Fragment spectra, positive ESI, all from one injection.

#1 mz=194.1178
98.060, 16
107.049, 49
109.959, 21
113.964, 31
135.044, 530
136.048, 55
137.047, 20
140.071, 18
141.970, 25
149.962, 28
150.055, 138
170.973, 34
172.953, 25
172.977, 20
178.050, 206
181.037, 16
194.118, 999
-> Composition C11H16NO2+; not identified further. Confidence 0.98. tR 0.8 min.
Annotated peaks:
  107.049: C7H7O+ loss of C4H9NO
  135.044: C8H7O2+ loss of C3H9N
  150.055: C8H8NO2+ loss of C3H8
  194.118: C11H16NO2+ precursor

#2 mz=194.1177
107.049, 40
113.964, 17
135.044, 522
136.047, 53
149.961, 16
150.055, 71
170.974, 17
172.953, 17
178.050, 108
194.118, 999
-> Composition C11H16NO2+; not identified further. Confidence 0.98. tR 1.3 min.
Annotated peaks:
  107.049: C7H7O+ loss of C4H9NO
  135.044: C8H7O2+ loss of C3H9N
  150.055: C8H8NO2+ loss of C3H8
  194.118: C11H16NO2+ precursor

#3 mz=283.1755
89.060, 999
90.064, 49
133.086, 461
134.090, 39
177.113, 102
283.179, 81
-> [M+H]+ of Hexaethylene glycol (C12H26O7); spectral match. OCCOCCOCCOCCOCCOCCO No standard was run, so an isomer is possible. tR 1.5 min.
Annotated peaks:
  89.060: C4H9O2+ (*CCOCCO)
  133.086: C6H13O3+ (*CCOCCOCCO)
  177.113: C8H17O4+ (*CCOCCOCCOCCO)

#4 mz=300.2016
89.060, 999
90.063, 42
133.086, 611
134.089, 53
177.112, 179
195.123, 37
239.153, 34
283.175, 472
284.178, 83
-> [M+NH4]+ of C12H26O7: Hexaethylene glycol, OCCOCCOCCOCCOCCOCCO. Confidence 0.94. tR 1.5 min.
Structure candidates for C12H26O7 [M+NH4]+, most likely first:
  Hexaethylene glycol, OCCOCCOCCOCCOCCOCCO 0.94
  something else 0.06
Annotated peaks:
  89.060: C4H9O2+ (*CCOCCO)
  133.086: C6H13O3+ (*CCOCCOCCO)
  283.175: C12H27O7+ loss of NH3

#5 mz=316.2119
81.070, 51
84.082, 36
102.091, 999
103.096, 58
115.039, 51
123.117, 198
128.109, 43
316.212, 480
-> C16H30NO5+; most likely C16H29NO5 as [M+H]+. No structure assigned. Class: Fatty Acyls. Confidence 0.92. tR 1.8 min.
Structure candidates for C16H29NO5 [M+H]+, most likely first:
  COC(=O)CCC(=O)OCCN1C(C)(C)CC(O)CC1(C)C 0.11
  CC1(C)CC(OC(=O)CCCC(=O)O)CC(C)(C)N1CCO (in silico) 0.03
  COC(=O)CCC(=O)OC1CC(C)(C)N(CCO)C(C)(C)C1 (in silico) 0.03
  something else 0.83
Annotated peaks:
  81.070: C6H9+
  102.091: C5H12NO+
  115.039: C5H7O3+
  123.117: C9H15+ loss of C7H15NO5
  316.212: C16H30NO5+ precursor

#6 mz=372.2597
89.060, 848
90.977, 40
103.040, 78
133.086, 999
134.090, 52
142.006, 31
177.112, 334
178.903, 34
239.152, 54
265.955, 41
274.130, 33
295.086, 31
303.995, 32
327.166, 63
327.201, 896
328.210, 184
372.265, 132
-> C16H38NO8+; most likely C16H34O8 as [M+NH4]+. No structure assigned. Confidence 0.93. tR 1.8 min.
Structure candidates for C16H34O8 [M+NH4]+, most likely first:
  CCOCCOCCOCCOCCOCCOCCOCCO 0.20
  something else 0.80
Annotated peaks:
  89.060: C4H9O2+
  103.040: C4H7O3+
  133.086: C6H13O3+
  177.112: C8H17O4+ loss of C8H21NO4
  327.201: C14H31O8+ loss of C2H7N

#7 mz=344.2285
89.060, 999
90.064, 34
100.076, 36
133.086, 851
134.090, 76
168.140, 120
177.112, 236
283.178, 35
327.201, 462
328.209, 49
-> [M+NH4]+ of C14H30O8: heptaethylene glycol, OCCOCCOCCOCCOCCOCCOCCO. Confidence 0.95. tR 1.8 min.
Structure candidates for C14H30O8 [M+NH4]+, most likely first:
  heptaethylene glycol, OCCOCCOCCOCCOCCOCCOCCO 0.95
  something else 0.05
Annotated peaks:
  89.060: C4H9O2+ (*CCOCCO)
  133.086: C6H13O3+ (*CCOCCOCCO)
  177.112: C8H17O4+ (*CCOCCOCCOCCO)
  327.201: C14H31O8+ loss of NH3

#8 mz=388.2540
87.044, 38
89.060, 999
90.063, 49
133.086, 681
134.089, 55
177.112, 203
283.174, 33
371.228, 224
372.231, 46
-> [M+NH4]+ of C16H34O9: Octaethylene glycol, OCCOCCOCCOCCOCCOCCOCCOCCO. Class: Organooxygen compounds. Confidence 0.90. tR 2.0 min.
Structure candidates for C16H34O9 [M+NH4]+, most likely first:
  Octaethylene glycol, OCCOCCOCCOCCOCCOCCOCCOCCO 0.90
  something else 0.10
Annotated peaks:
  89.060: C4H9O2+ (*CCOCCO)
  133.086: C6H13O3+ (*CCOCCOCCO)
  177.112: C8H17O4+ (*CCOCCOCCOCCO)
  371.228: C16H35O9+ loss of NH3

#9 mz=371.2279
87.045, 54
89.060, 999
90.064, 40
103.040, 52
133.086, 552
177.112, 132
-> [M+H]+ of C16H34O9: Octaethylene glycol, OCCOCCOCCOCCOCCOCCOCCOCCO. Confidence 0.92. tR 2.0 min.
Structure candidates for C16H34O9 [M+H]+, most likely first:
  Octaethylene glycol, OCCOCCOCCOCCOCCOCCOCCOCCO 0.92
  something else 0.08
Annotated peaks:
  87.045: C4H7O2+
  89.060: C4H9O2+ (*CCOCCO)
  103.040: C4H7O3+
  133.086: C6H13O3+ (*CCOCCOCCO)
  177.112: C8H17O4+ (*CCOCCOCCOCCO)

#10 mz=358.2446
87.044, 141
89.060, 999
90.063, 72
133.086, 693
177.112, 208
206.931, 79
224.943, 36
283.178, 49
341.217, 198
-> C15H36NO8+; most likely C15H32O8 as [M+NH4]+. No structure assigned. Confidence 0.97. tR 2.0 min.
Structure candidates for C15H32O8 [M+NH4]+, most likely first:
  COCCOCCOCCOCCOCCOCCOCCO 0.30
  OCCCOCCOCCOCCOCCOCCOCCO 0.19
  CC(O)COCCOCCOCCOCCOCCOCCO 0.17
  CC(CO)OCCOCCOCCOCCOCCOCCO (in silico) 0.03
  something else 0.31
Annotated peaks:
  87.044: C4H7O2+
  89.060: C4H9O2+
  133.086: C6H13O3+
  177.112: C8H17O4+ loss of C7H19NO4
  341.217: C15H33O8+ loss of NH3

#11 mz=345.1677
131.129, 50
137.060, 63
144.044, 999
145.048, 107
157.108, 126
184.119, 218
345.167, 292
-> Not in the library, but it fragments like N-[4-[[2-(hydroxyamino)-2-iminoethanimidoyl]amino]butyl]-2-(1-hydroxyindol-3-yl)-2-oxoacetamide (N=C(NCCCCNC(=O)C(=O)c1cn(O)c2ccccc12)C(N)=NO) offset by -15.9949 = -O. (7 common, 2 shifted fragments) Formula C16H20N6O3, [M+H]+. The formula is firmer than the structure. tR 2.1 min.
Annotated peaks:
  131.129: C5H15N4+
  144.044: C9H6NO+
  157.108: C6H13N4O+ loss of C10H8N2O2
  184.119: C7H14N5O+ loss of C9H7NO2
  345.167: C16H21N6O3+ precursor

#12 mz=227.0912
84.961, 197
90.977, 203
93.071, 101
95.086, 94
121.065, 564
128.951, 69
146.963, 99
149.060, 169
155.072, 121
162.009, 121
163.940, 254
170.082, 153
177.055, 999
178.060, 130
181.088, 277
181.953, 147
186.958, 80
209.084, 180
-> C11H15O5+; most likely C11H14O5 as [M+H]+. No structure assigned. Confidence 0.94. tR 2.1 min.
Annotated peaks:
  93.071: C7H9+ loss of C4H6O5
  95.086: C7H11+ loss of C4H4O5
  121.065: C8H9O+ loss of C3H6O4
  149.060: C9H9O2+ loss of C2H6O3
  177.055: C10H9O3+ loss of CH6O2

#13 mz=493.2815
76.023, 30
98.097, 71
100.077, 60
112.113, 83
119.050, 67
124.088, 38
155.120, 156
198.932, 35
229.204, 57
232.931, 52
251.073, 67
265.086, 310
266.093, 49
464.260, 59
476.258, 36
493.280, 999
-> Composition C28H37N4O4+; not identified further. Possibly formed in the source. Confidence 0.94. tR 2.1 min.
Annotated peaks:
  98.097: C6H12N+
  112.113: C7H14N+
  265.086: C17H13O3+
  493.280: C28H37N4O4+ precursor

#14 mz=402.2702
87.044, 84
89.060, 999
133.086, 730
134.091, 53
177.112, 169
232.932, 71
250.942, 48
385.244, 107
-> C17H40NO9+; most likely C17H36O9 as [M+NH4]+. No structure assigned. Confidence 0.97. tR 2.2 min.
Structure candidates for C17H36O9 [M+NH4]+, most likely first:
  COCCOCCOCCOCCOCCOCCOCCOCCO 0.23
  OCCOCCOCCOCCCOCCOCCOCCOCCO (in silico) 0.06
  OCCOCCOCCCOCCOCCOCCOCCOCCO (in silico) 0.03
  something else 0.68
Annotated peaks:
  87.044: C4H7O2+
  89.060: C4H9O2+
  133.086: C6H13O3+
  177.112: C8H17O4+
  385.244: C17H37O9+ loss of NH3

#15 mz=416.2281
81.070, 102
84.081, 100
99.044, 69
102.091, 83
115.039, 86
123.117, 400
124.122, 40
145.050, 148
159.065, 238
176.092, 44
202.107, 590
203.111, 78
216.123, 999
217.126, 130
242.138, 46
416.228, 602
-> C20H34NO8+; most likely C20H33NO8 as [M+H]+. No structure assigned. Confidence 0.96. tR 2.2 min.
Annotated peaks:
  81.070: C6H9+
  84.081: C5H10N+
  99.044: C5H7O2+
  102.091: C5H12NO+
  115.039: C5H7O3+
  123.117: C9H15+
  145.050: C6H9O4+
  159.065: C7H11O4+
  176.092: C7H14NO4+
  202.107: C9H16NO4+
  216.123: C10H18NO4+
  242.138: C12H20NO4+ loss of C8H14O4
  416.228: C20H34NO8+ precursor

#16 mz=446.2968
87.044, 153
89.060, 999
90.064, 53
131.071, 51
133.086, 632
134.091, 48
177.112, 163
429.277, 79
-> C19H44NO10+; most likely C19H40O10 as [M+NH4]+. No structure assigned. Class: Organooxygen compounds. Confidence 0.99. tR 2.3 min.
Structure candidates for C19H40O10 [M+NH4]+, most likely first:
  CC(O)COCCOCCOCCOCCOCCOCCOCCOCCO 0.27
  CC(CO)OCCOCCOCCOCCOCCOCCOCCOCCO (in silico) 0.09
  nonaethylene glycol monomethyl ether, COCCOCCOCCOCCOCCOCCOCCOCCOCCO 0.07
  OCCCOCCOCCOCCOCCOCCOCCOCCOCCO (in silico) 0.04
  something else 0.53
Annotated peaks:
  87.044: C4H7O2+
  89.060: C4H9O2+
  133.086: C6H13O3+
  177.112: C8H17O4+

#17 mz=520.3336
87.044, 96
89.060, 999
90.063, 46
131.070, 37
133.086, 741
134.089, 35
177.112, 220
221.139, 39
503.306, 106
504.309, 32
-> [M+NH4]+ of undecaethylene glycol (C22H46O12); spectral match. OCCOCCOCCOCCOCCOCCOCCOCCOCCOCCOCCO. tR 2.3 min.
Annotated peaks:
  87.044: C4H7O2+
  89.060: C4H9O2+ (*CCOCCO)
  131.070: C6H11O3+
  133.086: C6H13O3+ (*CCOCCOCCO)
  177.112: C8H17O4+ (*CCOCCOCCOCCO)
  221.139: C10H21O5+ (*CCOCCOCCOCCOCCO)
  503.306: C22H47O12+ loss of NH3

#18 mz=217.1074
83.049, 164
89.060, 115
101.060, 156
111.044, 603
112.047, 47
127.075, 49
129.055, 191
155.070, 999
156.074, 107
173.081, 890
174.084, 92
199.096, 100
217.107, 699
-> Composition C10H17O5+; not identified further. Confidence 0.99. tR 2.3 min.
Annotated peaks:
  83.049: C5H7O+ loss of C5H10O4
  89.060: C4H9O2+ loss of C6H8O3
  101.060: C5H9O2+ loss of C5H8O3
  111.044: C6H7O2+ loss of C4H10O3
  127.075: C7H11O2+ loss of C3H6O3
  129.055: C6H9O3+ loss of C4H8O2
  155.070: C8H11O3+ loss of C2H6O2
  173.081: C8H13O4+ loss of C2H4O
  199.096: C10H15O4+ loss of H2O
  217.107: C10H17O5+ precursor

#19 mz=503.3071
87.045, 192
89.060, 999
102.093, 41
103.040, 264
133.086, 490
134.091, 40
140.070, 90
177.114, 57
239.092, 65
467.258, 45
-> [M+H]+ of C22H46O12: undecaethylene glycol, OCCOCCOCCOCCOCCOCCOCCOCCOCCOCCOCCO. Confidence 0.97. tR 2.3 min.
Structure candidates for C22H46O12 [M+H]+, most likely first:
  undecaethylene glycol, OCCOCCOCCOCCOCCOCCOCCOCCOCCOCCOCCO 0.97
  something else 0.03
Annotated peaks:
  87.045: C4H7O2+
  89.060: C4H9O2+ (*CCOCCO)
  133.086: C6H13O3+ (*CCOCCOCCO)
  239.092: C12H15O5+

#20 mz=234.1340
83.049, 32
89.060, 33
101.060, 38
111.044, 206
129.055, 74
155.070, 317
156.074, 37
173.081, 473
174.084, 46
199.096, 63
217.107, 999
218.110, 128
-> Composition C10H20NO5+; not identified further. Confidence 1.00. tR 2.3 min.
Annotated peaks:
  111.044: C6H7O2+ loss of C4H13NO3
  129.055: C6H9O3+ loss of C4H11NO2
  155.070: C8H11O3+ loss of C2H9NO2
  173.081: C8H13O4+ loss of C2H7NO
  199.096: C10H15O4+ loss of H2O + NH3
  217.107: C10H17O5+ loss of NH3

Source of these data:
Sample origin: Zea mays with Bacillus subtilis
MS platform: Q-Exactive
Preparation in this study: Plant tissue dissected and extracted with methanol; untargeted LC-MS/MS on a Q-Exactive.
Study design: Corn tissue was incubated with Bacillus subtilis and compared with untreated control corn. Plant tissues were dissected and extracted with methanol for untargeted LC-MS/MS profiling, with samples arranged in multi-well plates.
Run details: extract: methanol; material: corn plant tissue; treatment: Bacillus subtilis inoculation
Study: Corn-Bacillus Interaction V
